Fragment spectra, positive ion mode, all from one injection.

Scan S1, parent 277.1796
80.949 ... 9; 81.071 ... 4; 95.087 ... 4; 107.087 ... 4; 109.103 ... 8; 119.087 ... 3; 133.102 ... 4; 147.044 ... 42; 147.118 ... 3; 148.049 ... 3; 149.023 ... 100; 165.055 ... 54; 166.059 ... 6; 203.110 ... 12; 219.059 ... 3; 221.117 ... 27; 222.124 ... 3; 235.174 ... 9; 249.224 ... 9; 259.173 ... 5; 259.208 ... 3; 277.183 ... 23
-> Likely formula C17H24O3 ([M+H]+, ion C17H25O3+). Retention 5.1 min.
Candidates for C17H24O3 [M+H]+, with the chance of each: 0.48 3,5-Di-tert-butyl-4-hydroxycinnamic acid, (E)-, CC(C)(C)c1cc(C=CC(=O)O)cc(C(C)(C)C)c1O; 0.03 butyl 3-(4-butoxyphenyl)prop-2-enoate, CCCCOC(=O)C=Cc1ccc(OCCCC)cc1; 0.49 not listed
Fragment ions: 81.071 = C6H9+; 95.087 = C7H11+; 107.087 = C8H11+; 109.103 = C8H13+; 147.044 = C9H7O2+; 149.023 = C8H5O3+; 165.055 = C9H9O3+; 221.117 = C13H17O3+ (loss of C4H8); 277.183 = precursor

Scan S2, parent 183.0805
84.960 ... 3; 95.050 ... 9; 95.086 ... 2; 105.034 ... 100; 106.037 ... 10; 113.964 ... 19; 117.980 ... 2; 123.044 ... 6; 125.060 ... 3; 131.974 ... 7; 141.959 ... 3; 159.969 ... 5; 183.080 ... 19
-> [M+H]+ of C13H10O: Benzophenone, O=C(c1ccccc1)c1ccccc1. Likely class: Benzene and substituted derivatives. Retention 4.8 min.
Candidates for C13H10O [M+H]+, with the chance of each: 0.96 Benzophenone, O=C(c1ccccc1)c1ccccc1; 0.04 not listed
Fragment ions: 95.050 = C6H7O+ (loss of C7H4); 105.034 = C7H5O+ benzoyl; 183.080 = precursor

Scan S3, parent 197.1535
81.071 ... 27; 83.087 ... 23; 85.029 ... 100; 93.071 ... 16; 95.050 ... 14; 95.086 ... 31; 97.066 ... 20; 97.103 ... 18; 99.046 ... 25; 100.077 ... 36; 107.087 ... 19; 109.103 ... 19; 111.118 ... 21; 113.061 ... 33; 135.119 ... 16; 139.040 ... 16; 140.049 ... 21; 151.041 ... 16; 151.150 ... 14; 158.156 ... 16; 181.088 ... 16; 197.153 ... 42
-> The ion is C12H21O2+. Retention 4.9 min.
Fragment ions: 81.071 = C6H9+; 83.087 = C6H11+; 85.029 = C4H5O2+; 93.071 = C7H9+; 95.050 = C6H7O+; 95.086 = C7H11+; 97.066 = C6H9O+; 111.118 = C8H15+ (loss of C4H6O2); 151.150 = C11H19+ (loss of CH2O2); 197.153 = precursor

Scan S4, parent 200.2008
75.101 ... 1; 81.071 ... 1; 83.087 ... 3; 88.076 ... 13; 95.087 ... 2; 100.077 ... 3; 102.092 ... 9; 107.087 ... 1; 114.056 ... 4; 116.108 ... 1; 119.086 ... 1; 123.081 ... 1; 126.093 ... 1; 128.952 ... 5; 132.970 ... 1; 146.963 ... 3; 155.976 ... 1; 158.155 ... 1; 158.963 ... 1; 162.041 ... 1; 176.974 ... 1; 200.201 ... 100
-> Likely formula C12H25NO ([M+H]+, ion C12H26NO+). Retention 5.1 min.
Candidates for C12H25NO [M+H]+, with the chance of each: 0.30 N,N-Dimethyldecanamide, CCCCCCCCCC(=O)N(C)C; 0.10 Dodecanamide, CCCCCCCCCCCC(N)=O; 0.60 not listed
Fragment ions: 81.071 = C6H9+; 83.087 = C6H11+; 88.076 = C4H10NO+; 95.087 = C7H11+; 100.077 = C5H10NO+; 102.092 = C5H12NO+ (loss of C7H14); 107.087 = C8H11+ (loss of C4H15NO); 116.108 = C6H14NO+ (loss of C6H12); 158.155 = C9H20NO+ (loss of C3H6); 200.201 = precursor

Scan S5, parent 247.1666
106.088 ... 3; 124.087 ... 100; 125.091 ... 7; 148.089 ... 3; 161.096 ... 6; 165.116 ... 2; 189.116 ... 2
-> The ion is C12H19N6+. Retention 3.8 min.
Fragment ions: 124.087 = C6H10N3+

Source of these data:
Source given for the study: environmental samples
Acquired on: Q-Exactive
Preparation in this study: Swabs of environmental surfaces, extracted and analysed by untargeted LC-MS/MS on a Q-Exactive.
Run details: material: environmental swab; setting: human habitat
Dataset: MS Human Habitat Group 2
